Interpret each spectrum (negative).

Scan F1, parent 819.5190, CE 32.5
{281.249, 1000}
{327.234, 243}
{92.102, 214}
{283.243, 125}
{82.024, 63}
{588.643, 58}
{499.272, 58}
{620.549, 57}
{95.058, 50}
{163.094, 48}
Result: Likely formula C46H77O10P ([M-H]-, ion C46H76O10P-). Likely class: Glycerophospholipids. RT = 2.9 min.
Peaks:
283.243: C21H31-
281.249: C18H33O2-

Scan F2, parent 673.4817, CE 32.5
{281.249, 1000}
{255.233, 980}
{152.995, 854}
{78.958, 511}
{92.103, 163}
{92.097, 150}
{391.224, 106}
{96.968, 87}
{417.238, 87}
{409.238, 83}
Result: Level 3: PA 16:0_18:1 | C37H71O8P | [M-H]-. RT = 3.1 min.
Peaks:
391.224: C19H36O6P-
255.233: C16H31O2-
152.995: C3H6O5P-

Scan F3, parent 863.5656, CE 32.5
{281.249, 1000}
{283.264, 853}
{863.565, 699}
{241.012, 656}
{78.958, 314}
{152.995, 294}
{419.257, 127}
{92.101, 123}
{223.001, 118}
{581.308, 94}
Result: Fragments are those of a phosphatidylinositol. Mass fits PI 18:0_18:1, C45H85O13P, as [M-H]-. RT = 3.1 min.
Peaks:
863.565: C45H84O13P- (precursor)
581.308: C27H50O11P-
419.257: C21H40O6P-
283.264: C18H35O2-
281.249: C18H33O2-
241.012: C6H10O8P-
223.001: C6H8O7P-
152.995: C3H6O5P-

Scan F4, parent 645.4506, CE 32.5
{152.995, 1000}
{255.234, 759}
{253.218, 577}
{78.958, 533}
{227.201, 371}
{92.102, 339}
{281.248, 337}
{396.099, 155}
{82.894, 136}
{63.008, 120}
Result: phosphatidic acid; PA 32:1; C35H67O8P; [M-H]-. RT = 3.0 min.
Peaks:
281.248: C18H33O2-
253.218: C16H29O2-
227.201: C14H27O2-
152.995: C3H6O5P-
63.008: CH3O3-

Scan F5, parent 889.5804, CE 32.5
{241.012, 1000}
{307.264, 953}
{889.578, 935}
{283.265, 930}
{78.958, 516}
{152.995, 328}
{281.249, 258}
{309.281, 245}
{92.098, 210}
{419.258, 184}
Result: Lipid: PI 18:0_20:2 (C47H87O13P, [M-H]-). RT = 3.1 min.
Peaks:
889.578: C47H86O13P- (precursor)
419.258: C28H35O3-
307.264: C20H35O2-
283.265: C18H35O2-
281.249: C18H33O2-
241.012: C6H10O8P-
152.995: C3H6O5P-

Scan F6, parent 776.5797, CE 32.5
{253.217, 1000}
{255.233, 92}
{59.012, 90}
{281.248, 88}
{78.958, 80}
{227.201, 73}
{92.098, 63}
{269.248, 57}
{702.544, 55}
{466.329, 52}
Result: Ion formula C42H83NO9P-; adduct and structure open. Likely class: Glycerophospholipids. RT = 3.2 min.
Peaks:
702.544: C39H77NO7P-
466.329: C23H49NO6P-
281.248: C18H33O2-
269.248: C17H33O2-
255.233: C16H31O2-
253.217: C16H29O2-
227.201: C14H27O2-

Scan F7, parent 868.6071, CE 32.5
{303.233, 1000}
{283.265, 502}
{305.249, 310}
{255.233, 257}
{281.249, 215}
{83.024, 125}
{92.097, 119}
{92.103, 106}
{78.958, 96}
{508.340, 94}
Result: Ion formula C48H87NO10P-; adduct and structure open. Likely class: Glycerophospholipids. RT = 3.3 min.
Peaks:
508.340: C25H51NO7P-
305.249: C20H33O2-
303.233: C20H31O2-
283.265: C18H35O2-
281.249: C18H33O2-
255.233: C16H31O2-

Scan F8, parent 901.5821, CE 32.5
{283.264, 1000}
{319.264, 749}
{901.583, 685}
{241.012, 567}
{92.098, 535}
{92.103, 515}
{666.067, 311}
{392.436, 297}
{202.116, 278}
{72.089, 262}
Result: Lipid: PI 18:0_21:3 (C48H87O13P, [M-H]-). Chain lengths come from the fragments; sn-positions and double-bond positions are open. RT = 3.1 min.
Peaks:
901.583: C48H86O13P- (precursor)
319.264: C21H35O2-
283.264: C18H35O2-
241.012: C6H10O8P-

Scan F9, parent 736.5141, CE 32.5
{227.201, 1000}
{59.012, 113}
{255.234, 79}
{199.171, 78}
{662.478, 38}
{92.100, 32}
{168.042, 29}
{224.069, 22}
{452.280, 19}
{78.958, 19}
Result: Lipid: PC 14:0_14:0 (C36H72NO8P, [M+CH3COO]-). RT = 3.0 min.
Peaks:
227.201: C14H27O2-
199.171: C12H23O2-

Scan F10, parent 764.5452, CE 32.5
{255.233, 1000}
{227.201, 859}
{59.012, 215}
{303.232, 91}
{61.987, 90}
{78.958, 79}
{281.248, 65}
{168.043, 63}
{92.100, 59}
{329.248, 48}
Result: Lipid PC 30:0 (C38H76NO8P, [M+CH3COO]-); chains and positions are not fixed. RT = 3.2 min.
Peaks:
329.248: C22H33O2-
303.232: C20H31O2-
281.248: C18H33O2-
255.233: C16H31O2-
227.201: C14H27O2-
168.043: C4H11NO4P-

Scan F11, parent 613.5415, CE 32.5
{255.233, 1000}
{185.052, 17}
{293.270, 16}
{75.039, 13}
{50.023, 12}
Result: Ion formula C37H73O6-; adduct and structure open. Likely class: Glycerolipids. RT = 2.7 min.
Peaks:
255.233: C16H31O2-

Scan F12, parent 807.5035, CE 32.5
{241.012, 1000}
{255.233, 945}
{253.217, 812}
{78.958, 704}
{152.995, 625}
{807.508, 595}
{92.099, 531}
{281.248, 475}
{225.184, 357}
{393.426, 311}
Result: Level 3: PI 16:0_16:1 | C41H77O13P | [M-H]-. Double-bond positions are not determined. RT = 2.9 min.
Peaks:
807.508: C41H76O13P- (precursor)
281.248: C18H33O2-
255.233: C16H31O2-
253.217: C16H29O2-
241.012: C6H10O8P-
152.995: C3H6O5P-

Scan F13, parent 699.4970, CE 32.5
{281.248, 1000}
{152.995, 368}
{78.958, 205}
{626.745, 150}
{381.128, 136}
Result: PA 18:1_18:1, C39H73O8P, [M-H]-; phosphatidic acid by its class-specific fragments. RT = 3.1 min.
Peaks:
281.248: C18H33O2-
152.995: C3H6O5P-

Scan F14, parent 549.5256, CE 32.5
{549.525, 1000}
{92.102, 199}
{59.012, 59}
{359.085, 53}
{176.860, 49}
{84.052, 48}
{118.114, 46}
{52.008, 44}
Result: Unassigned. RT = 3.2 min

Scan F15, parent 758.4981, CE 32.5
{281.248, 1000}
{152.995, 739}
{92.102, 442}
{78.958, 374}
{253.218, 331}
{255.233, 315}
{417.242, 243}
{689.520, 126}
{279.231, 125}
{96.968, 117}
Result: Likely formula C40H74NO10P ([M-H]-, ion C40H73NO10P-). Likely class: Glycerophospholipids. RT = 2.9 min.
Peaks:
417.242: C21H38O6P-
281.248: C18H33O2-
255.233: C16H31O2-
253.218: C16H29O2-
152.995: C3H6O5P-

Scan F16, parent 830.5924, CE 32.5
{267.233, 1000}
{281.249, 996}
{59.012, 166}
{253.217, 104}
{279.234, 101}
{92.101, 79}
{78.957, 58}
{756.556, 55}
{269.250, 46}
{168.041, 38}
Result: PC 17:1_18:1, C43H82NO8P, [M+CH3COO]-; phosphatidylcholine by its class-specific fragments. RT = 3.2 min.
Peaks:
756.556: C42H79NO8P-
281.249: C18H33O2-
267.233: C17H31O2-
253.217: C16H29O2-

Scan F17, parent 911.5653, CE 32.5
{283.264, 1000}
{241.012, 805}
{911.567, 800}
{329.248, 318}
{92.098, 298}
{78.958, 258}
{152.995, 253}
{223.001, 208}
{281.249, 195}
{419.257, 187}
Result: Level 3: PI 40:5 | C49H85O13P | [M-H]-. RT = 3.0 min.
Peaks:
911.567: C49H84O13P- (precursor)
419.257: C21H40O6P-
329.248: C22H33O2-
283.264: C18H35O2-
281.249: C18H33O2-
241.012: C6H10O8P-
223.001: C6H8O7P-
152.995: C3H6O5P-

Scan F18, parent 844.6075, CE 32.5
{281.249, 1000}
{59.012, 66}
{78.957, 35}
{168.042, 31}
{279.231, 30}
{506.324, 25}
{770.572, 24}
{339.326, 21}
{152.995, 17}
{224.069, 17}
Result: Likely formula C44H84NO8P ([M+CH3COO]-, ion C46H87NO10P-). Likely class: Glycerophospholipids. RT = 3.3 min.
Peaks:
281.249: C18H33O2-

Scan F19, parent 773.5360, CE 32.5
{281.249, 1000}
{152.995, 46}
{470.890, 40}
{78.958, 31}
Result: Likely formula C42H79O10P ([M-H]-, ion C42H78O10P-). Likely class: Glycerophospholipids. RT = 3.0 min.
Peaks:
281.249: C18H33O2-
152.995: C3H6O5P-

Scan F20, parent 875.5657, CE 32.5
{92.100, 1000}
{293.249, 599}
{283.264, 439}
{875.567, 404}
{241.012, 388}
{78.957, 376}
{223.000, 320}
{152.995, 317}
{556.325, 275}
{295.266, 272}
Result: PI 18:0_19:2, C46H85O13P, [M-H]-; phosphatidylinositol by its class-specific fragments. RT = 3.1 min.
Peaks:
875.567: C46H84O13P- (precursor)
556.325: C29H48O10-•
283.264: C18H35O2-
241.012: C6H10O8P-
223.000: C6H8O7P-

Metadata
Source: Homo sapiens
MS platform: Thermo Q Exactive Orbitrap
Method: negative ion mode, C18 reversed phase
Strain: A375
Material: melanoma cells
Extract: methanol
This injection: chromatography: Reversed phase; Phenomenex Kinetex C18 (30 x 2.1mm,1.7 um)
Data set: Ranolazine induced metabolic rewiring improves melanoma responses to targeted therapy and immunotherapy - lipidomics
